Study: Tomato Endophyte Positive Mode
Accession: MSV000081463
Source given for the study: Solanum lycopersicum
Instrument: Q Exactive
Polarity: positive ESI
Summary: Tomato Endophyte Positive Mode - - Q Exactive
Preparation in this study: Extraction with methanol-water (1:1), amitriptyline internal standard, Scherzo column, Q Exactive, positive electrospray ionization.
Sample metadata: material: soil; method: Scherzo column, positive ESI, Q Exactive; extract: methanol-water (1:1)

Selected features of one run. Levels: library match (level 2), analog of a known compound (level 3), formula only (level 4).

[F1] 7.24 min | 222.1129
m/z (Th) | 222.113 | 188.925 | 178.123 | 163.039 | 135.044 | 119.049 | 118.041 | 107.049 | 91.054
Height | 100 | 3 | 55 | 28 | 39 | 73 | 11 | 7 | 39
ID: Composition C12H16NO3+; not identified further.
Annotated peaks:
222.113 precursor
178.123 C11H16NO+
163.039 C9H7O3+
135.044 C8H7O2+
119.049 C8H7O+
118.041 C8H6O+•
107.049 C7H7O+
91.054 C7H7+

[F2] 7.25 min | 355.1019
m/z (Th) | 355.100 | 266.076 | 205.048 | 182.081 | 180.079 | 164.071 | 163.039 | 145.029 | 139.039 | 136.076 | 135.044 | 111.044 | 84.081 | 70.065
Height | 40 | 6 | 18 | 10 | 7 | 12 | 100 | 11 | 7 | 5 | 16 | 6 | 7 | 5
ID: C16H18O9, [M+H]+: Chlorogenic Acid or an isomer (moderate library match). O=C(C=Cc1ccc(O)c(O)c1)OC1CC(O)(C(=O)O)CC(O)C1O The isomer Cryptochlorogenic acid (O=C(C=Cc1ccc(O)c(O)c1)OC1C(O)CC(O)(C(=O)O)CC1O) fits about as well.
Annotated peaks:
355.100 precursor
163.039 C9H7O3+
145.029 C9H5O2+
135.044 C8H7O2+

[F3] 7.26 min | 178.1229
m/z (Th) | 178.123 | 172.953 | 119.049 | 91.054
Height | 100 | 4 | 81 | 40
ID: Composition C11H16NO+; not identified further.
Annotated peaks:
178.123 precursor
119.049 C8H7O+
91.054 C7H7+
Candidates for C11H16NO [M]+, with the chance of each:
(2-formylphenyl)methyl-trimethylazanium, C[N+](C)(C)Cc1ccccc1C=O (25%)
[(E)-2-(4-hydroxyphenyl)ethenyl]-trimethylazanium, C[N+](C)(C)C=Cc1ccc(O)cc1 (6%)
trimethyl(phenacyl)azanium, C[N+](C)(C)CC(=O)c1ccccc1 (5%)
trimethyl-(4-methylbenzoyl)azanium, Cc1ccc(C(=O)[N+](C)(C)C)cc1 (4%)
none of these (60%)

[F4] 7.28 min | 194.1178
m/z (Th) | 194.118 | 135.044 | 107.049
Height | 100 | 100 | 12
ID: Composition C11H16NO2+; not identified further.
Annotated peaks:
194.118 precursor
135.044 C8H7O2+
107.049 C7H7O+

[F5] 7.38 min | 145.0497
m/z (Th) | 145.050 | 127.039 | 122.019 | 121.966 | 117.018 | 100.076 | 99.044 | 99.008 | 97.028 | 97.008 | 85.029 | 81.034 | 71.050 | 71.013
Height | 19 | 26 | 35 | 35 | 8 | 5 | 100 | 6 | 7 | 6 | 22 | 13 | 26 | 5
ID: Composition C6H9O4+; not identified further.
Annotated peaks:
145.050 precursor
127.039 C6H7O3+
117.018 C4H5O4+
99.044 C5H7O2+
99.008 C4H3O3+
97.028 C5H5O2+
85.029 C4H5O2+
81.034 C5H5O+
71.050 C4H7O+
71.013 C3H3O2+

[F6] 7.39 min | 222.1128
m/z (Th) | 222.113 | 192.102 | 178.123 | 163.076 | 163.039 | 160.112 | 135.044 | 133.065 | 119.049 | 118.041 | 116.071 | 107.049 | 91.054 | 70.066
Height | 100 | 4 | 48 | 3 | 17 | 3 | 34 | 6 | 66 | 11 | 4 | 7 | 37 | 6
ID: Composition C12H16NO3+; not identified further.
Annotated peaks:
222.113 precursor
192.102 C11H14NO2+
178.123 C11H16NO+
163.076 C10H11O2+
163.039 C9H7O3+
160.112 C11H14N+
135.044 C8H7O2+
133.065 C9H9O+
119.049 C8H7O+
118.041 C8H6O+•
116.071 C5H10NO2+
107.049 C7H7O+
91.054 C7H7+
70.066 C4H8N+

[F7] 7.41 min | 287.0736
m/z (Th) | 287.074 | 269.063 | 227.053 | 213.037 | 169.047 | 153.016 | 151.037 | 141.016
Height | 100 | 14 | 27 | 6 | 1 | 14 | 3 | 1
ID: Ion C10H16NaO8+, likely [M+Na]+ of C10H16O8; structure open.
Annotated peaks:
287.074 precursor
269.063 C10H14NaO7+
227.053 C8H12NaO6+
213.037 C7H10NaO6+
169.047 C6H10NaO4+
153.016 C5H6NaO4+
151.037 C6H8NaO3+
141.016 C4H6NaO4+

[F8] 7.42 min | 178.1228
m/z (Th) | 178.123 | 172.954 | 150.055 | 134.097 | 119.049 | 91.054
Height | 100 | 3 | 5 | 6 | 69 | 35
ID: Composition C11H16NO+; not identified further.
Annotated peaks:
178.123 precursor
134.097 C9H12N+
119.049 C8H7O+
91.054 C7H7+
Candidates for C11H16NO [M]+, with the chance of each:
[(E)-2-(4-hydroxyphenyl)ethenyl]-trimethylazanium, C[N+](C)(C)C=Cc1ccc(O)cc1 (12%)
trimethyl(phenacyl)azanium, C[N+](C)(C)CC(=O)c1ccccc1 (10%)
trimethyl-(4-methylbenzoyl)azanium, Cc1ccc(C(=O)[N+](C)(C)C)cc1 (6%)
(2-formylphenyl)methyl-trimethylazanium, C[N+](C)(C)Cc1ccccc1C=O (5%)
none of these (67%)

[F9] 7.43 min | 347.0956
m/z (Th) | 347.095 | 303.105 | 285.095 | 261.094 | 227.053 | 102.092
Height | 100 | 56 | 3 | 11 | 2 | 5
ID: Ion C12H20NaO10+, likely [M+Na]+ of C12H20O10; structure open.
Annotated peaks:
347.095 precursor
303.105 C11H20NaO8+
285.095 C11H18NaO7+
261.094 C9H18NaO7+

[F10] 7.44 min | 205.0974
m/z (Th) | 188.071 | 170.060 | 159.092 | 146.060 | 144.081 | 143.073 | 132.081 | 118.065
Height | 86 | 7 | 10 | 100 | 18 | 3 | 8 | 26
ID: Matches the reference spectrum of Tryptophan. Formula C11H12N2O2, ion [M+H]+, structure NC(Cc1c[nH]c2ccccc12)C(=O)O. The spectrum does not separate it from O=C(O)CNCc1c[nH]c2ccccc12.
Annotated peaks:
188.071 C11H10NO2+
170.060 C11H8NO+
159.092 C10H11N2+
146.060 C9H8NO+
144.081 C10H10N+
132.081 C9H10N+
118.065 C8H8N+

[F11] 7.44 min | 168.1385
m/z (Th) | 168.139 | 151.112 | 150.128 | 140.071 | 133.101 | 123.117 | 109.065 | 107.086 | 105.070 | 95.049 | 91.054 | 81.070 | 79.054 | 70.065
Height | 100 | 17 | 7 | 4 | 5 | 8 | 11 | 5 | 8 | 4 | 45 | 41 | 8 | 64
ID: Composition C10H18NO+; not identified further.
Annotated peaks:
168.139 precursor
151.112 C10H15O+
150.128 C10H16N+
133.101 C10H13+
123.117 C9H15+
109.065 C7H9O+
107.086 C8H11+
105.070 C8H9+
95.049 C6H7O+
91.054 C7H7+
81.070 C6H9+
79.054 C6H7+
70.065 C4H8N+

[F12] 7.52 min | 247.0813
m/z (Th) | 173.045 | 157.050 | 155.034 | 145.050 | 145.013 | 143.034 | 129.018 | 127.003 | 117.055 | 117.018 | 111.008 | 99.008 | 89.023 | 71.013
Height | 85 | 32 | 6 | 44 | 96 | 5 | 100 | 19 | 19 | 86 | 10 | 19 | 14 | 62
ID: Composition C10H15O7+; not identified further.
Annotated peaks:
173.045 C7H9O5+
157.050 C7H9O4+
155.034 C7H7O4+
145.050 C6H9O4+
145.013 C5H5O5+
143.034 C6H7O4+
129.018 C5H5O4+
127.003 C5H3O4+
117.055 C5H9O3+
117.018 C4H5O4+
111.008 C5H3O3+
99.008 C4H3O3+
89.023 C3H5O3+
71.013 C3H3O2+

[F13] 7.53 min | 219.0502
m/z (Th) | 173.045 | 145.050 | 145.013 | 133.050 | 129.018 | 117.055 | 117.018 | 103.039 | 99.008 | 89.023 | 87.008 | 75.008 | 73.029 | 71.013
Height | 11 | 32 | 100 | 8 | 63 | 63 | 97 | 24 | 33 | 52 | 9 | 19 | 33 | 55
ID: Composition C8H11O7+; not identified further.
Annotated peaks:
173.045 C7H9O5+
145.050 C6H9O4+
145.013 C5H5O5+
133.050 C5H9O4+
129.018 C5H5O4+
117.055 C5H9O3+
117.018 C4H5O4+
103.039 C4H7O3+
99.008 C4H3O3+
89.023 C3H5O3+
87.008 C3H3O3+
75.008 C2H3O3+
73.029 C3H5O2+
71.013 C3H3O2+

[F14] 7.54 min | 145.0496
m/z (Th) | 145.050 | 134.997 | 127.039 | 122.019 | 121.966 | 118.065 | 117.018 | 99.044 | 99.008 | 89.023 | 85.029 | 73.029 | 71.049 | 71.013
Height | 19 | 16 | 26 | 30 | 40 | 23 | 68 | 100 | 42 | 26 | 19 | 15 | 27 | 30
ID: Composition C6H9O4+; not identified further.
Annotated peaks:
145.050 precursor
127.039 C6H7O3+
117.018 C4H5O4+
99.044 C5H7O2+
99.008 C4H3O3+
89.023 C3H5O3+
85.029 C4H5O2+
73.029 C3H5O2+
71.049 C4H7O+
71.013 C3H3O2+

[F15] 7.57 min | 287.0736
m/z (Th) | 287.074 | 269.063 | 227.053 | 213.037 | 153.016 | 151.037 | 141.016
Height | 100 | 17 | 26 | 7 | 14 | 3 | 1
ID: Ion C10H16NaO8+, likely [M+Na]+ of C10H16O8; structure open.
Annotated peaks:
287.074 precursor
269.063 C10H14NaO7+
227.053 C8H12NaO6+
213.037 C7H10NaO6+
153.016 C5H6NaO4+
151.037 C6H8NaO3+
141.016 C4H6NaO4+

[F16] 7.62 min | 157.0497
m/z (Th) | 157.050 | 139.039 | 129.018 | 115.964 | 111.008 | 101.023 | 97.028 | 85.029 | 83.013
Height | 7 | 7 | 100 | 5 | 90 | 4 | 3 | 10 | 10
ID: Composition C7H9O4+; not identified further.
Annotated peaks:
157.050 precursor
139.039 C7H7O3+
129.018 C5H5O4+
111.008 C5H3O3+
85.029 C4H5O2+
83.013 C4H3O2+

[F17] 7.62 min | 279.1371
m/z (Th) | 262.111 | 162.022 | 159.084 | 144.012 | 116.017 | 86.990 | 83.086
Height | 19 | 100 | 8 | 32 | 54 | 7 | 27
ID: Composition C11H23N2O4S+; not identified further. Class: Carboxylic acids and derivatives.
Annotated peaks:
262.111 C11H20NO4S+
162.022 C5H8NO3S+
159.084 C8H15OS+
144.012 C5H6NO2S+
116.017 C4H6NOS+
86.990 C3H3OS+
83.086 C6H11+

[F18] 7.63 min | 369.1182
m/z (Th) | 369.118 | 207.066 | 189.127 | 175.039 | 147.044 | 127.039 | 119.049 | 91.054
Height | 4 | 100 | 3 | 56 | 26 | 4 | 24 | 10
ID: Composition C17H21O9+; not identified further. Class: Cinnamic acids and derivatives.
Annotated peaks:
369.118 precursor
207.066 C11H11O4+
175.039 C10H7O3+
147.044 C9H7O2+
127.039 C6H7O3+
119.049 C8H7O+
91.054 C7H7+

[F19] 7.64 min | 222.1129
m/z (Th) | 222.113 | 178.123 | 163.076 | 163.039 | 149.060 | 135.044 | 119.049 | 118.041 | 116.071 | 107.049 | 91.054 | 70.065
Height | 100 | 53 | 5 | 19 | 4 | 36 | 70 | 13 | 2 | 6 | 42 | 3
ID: Composition C12H16NO3+; not identified further.
Annotated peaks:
222.113 precursor
178.123 C11H16NO+
163.076 C10H11O2+
163.039 C9H7O3+
149.060 C9H9O2+
135.044 C8H7O2+
119.049 C8H7O+
118.041 C8H6O+•
107.049 C7H7O+
91.054 C7H7+
70.065 C4H8N+

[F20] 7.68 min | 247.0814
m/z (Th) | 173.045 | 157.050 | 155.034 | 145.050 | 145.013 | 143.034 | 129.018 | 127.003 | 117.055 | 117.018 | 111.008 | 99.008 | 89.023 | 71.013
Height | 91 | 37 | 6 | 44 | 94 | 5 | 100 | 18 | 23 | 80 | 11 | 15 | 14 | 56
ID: Ion C10H15O7+, likely [M+H]+ of C10H14O7; structure open.
Annotated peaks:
173.045 C7H9O5+
157.050 C7H9O4+
155.034 C7H7O4+
145.050 C6H9O4+
145.013 C5H5O5+
143.034 C6H7O4+
129.018 C5H5O4+
127.003 C5H3O4+
117.055 C5H9O3+
117.018 C4H5O4+
111.008 C5H3O3+
99.008 C4H3O3+
89.023 C3H5O3+
71.013 C3H3O2+

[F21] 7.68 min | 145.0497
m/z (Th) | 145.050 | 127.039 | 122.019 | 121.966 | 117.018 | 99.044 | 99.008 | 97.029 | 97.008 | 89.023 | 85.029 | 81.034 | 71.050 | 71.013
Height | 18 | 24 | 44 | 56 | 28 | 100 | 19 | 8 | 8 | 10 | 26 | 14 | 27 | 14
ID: Composition C6H9O4+; not identified further.
Annotated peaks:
145.050 precursor
127.039 C6H7O3+
117.018 C4H5O4+
99.044 C5H7O2+
99.008 C4H3O3+
97.029 C5H5O2+
89.023 C3H5O3+
85.029 C4H5O2+
81.034 C5H5O+
71.050 C4H7O+
71.013 C3H3O2+

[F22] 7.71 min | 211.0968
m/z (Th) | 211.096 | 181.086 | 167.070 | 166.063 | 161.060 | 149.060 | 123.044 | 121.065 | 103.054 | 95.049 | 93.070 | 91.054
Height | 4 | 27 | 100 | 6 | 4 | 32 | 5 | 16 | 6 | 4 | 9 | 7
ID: Composition C11H15O4+; not identified further.
Annotated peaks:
211.096 precursor
181.086 C10H13O3+
167.070 C9H11O3+
149.060 C9H9O2+
123.044 C7H7O2+
121.065 C8H9O+
103.054 C8H7+
95.049 C6H7O+
93.070 C7H9+
91.054 C7H7+

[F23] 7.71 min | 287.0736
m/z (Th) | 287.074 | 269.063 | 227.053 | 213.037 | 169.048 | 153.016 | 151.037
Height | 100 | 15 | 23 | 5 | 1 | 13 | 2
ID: Ion C10H16NaO8+, likely [M+Na]+ of C10H16O8; structure open.
Annotated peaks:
287.074 precursor
269.063 C10H14NaO7+
227.053 C8H12NaO6+
213.037 C7H10NaO6+
153.016 C5H6NaO4+
151.037 C6H8NaO3+

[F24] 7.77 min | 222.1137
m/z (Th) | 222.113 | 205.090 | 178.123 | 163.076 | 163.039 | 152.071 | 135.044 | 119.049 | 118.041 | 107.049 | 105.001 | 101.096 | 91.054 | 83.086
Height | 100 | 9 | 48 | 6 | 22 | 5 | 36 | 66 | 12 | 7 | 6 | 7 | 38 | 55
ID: Composition C12H16NO3+; not identified further.
Annotated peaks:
222.113 precursor
178.123 C11H16NO+
163.076 C10H11O2+
163.039 C9H7O3+
152.071 C8H10NO2+
135.044 C8H7O2+
119.049 C8H7O+
118.041 C8H6O+•
107.049 C7H7O+
101.096 C6H13O+
91.054 C7H7+
83.086 C6H11+

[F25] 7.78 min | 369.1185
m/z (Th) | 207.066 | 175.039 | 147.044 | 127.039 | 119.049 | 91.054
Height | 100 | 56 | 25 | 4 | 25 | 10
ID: Composition C17H21O9+; not identified further. Class: Cinnamic acids and derivatives.
Annotated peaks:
207.066 C11H11O4+
175.039 C10H7O3+
147.044 C9H7O2+
119.049 C8H7O+
91.054 C7H7+

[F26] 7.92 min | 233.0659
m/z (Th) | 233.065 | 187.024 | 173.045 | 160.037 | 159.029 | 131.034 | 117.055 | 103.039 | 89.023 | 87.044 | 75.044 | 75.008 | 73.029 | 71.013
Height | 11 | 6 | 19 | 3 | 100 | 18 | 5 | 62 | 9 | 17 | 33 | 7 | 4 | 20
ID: Composition C9H13O7+; not identified further.
Annotated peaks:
233.065 precursor
187.024 C7H7O6+
173.045 C7H9O5+
159.029 C6H7O5+
131.034 C5H7O4+
117.055 C5H9O3+
103.039 C4H7O3+
89.023 C3H5O3+
87.044 C4H7O2+
75.044 C3H7O2+
75.008 C2H3O3+
71.013 C3H3O2+

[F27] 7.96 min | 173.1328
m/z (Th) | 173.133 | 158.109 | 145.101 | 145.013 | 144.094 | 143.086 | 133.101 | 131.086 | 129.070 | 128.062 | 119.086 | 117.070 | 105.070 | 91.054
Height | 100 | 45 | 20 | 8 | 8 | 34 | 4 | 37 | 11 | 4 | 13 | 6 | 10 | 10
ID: Composition C13H17+; not identified further.
Annotated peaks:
173.133 precursor
158.109 C12H14+•
145.101 C11H13+
144.094 C11H12+•
143.086 C11H11+
133.101 C10H13+
131.086 C10H11+
129.070 C10H9+
119.086 C9H11+
117.070 C9H9+
105.070 C8H9+
91.054 C7H7+

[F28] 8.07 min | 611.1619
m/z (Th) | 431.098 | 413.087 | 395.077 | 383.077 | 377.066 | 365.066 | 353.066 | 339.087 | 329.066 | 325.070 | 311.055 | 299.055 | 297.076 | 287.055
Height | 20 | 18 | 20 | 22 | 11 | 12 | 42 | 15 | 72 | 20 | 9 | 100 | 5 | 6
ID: Composition C27H31O16+; not identified further. Class: Flavonoids.
Annotated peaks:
431.098 C21H19O10+
413.087 C21H17O9+
383.077 C20H15O8+
353.066 C19H13O7+
339.087 C19H15O6+
329.066 C17H13O7+
325.070 C18H13O6+
311.055 C17H11O6+
299.055 C16H11O6+
297.076 C17H13O5+
287.055 C15H11O6+

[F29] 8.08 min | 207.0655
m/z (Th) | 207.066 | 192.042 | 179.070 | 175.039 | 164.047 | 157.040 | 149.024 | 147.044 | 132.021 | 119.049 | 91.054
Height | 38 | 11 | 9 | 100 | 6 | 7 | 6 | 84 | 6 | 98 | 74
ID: Composition C11H11O4+; not identified further.
Annotated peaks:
207.066 precursor
192.042 C10H8O4+•
179.070 C10H11O3+
175.039 C10H7O3+
149.024 C8H5O3+
147.044 C9H7O2+
119.049 C8H7O+
91.054 C7H7+

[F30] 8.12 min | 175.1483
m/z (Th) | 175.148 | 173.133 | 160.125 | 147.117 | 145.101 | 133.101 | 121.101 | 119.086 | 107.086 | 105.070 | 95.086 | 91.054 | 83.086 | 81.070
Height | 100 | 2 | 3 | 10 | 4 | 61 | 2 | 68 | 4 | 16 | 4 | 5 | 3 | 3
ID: Composition C13H19+; not identified further.
Annotated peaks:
175.148 precursor
147.117 C11H15+
145.101 C11H13+
133.101 C10H13+
119.086 C9H11+
107.086 C8H11+
105.070 C8H9+
95.086 C7H11+
91.054 C7H7+
83.086 C6H11+
81.070 C6H9+

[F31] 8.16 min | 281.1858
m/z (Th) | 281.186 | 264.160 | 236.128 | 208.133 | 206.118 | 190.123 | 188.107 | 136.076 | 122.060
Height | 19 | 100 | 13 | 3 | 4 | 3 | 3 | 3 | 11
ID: Composition C15H25N2O3+; not identified further.
Annotated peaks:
281.186 precursor
264.160 C15H22NO3+
236.128 C13H18NO3+
122.060 C7H8NO+

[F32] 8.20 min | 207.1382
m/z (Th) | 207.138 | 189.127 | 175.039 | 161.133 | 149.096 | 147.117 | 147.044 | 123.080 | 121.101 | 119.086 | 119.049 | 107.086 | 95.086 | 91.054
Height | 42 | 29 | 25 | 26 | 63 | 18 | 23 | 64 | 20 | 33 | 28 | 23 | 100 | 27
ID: Composition C13H19O2+; not identified further.
Annotated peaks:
207.138 precursor
189.127 C13H17O+
161.133 C12H17+
149.096 C10H13O+
147.117 C11H15+
123.080 C8H11O+
121.101 C9H13+
119.086 C9H11+
119.049 C8H7O+
107.086 C8H11+
95.086 C7H11+
91.054 C7H7+

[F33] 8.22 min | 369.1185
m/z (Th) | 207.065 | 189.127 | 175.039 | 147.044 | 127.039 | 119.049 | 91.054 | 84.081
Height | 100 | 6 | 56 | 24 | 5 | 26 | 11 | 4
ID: Composition C17H21O9+; not identified further.
Annotated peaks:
207.065 C11H11O4+
189.127 C13H17O+
175.039 C10H7O3+
147.044 C9H7O2+
127.039 C6H7O3+
119.049 C8H7O+
91.054 C7H7+
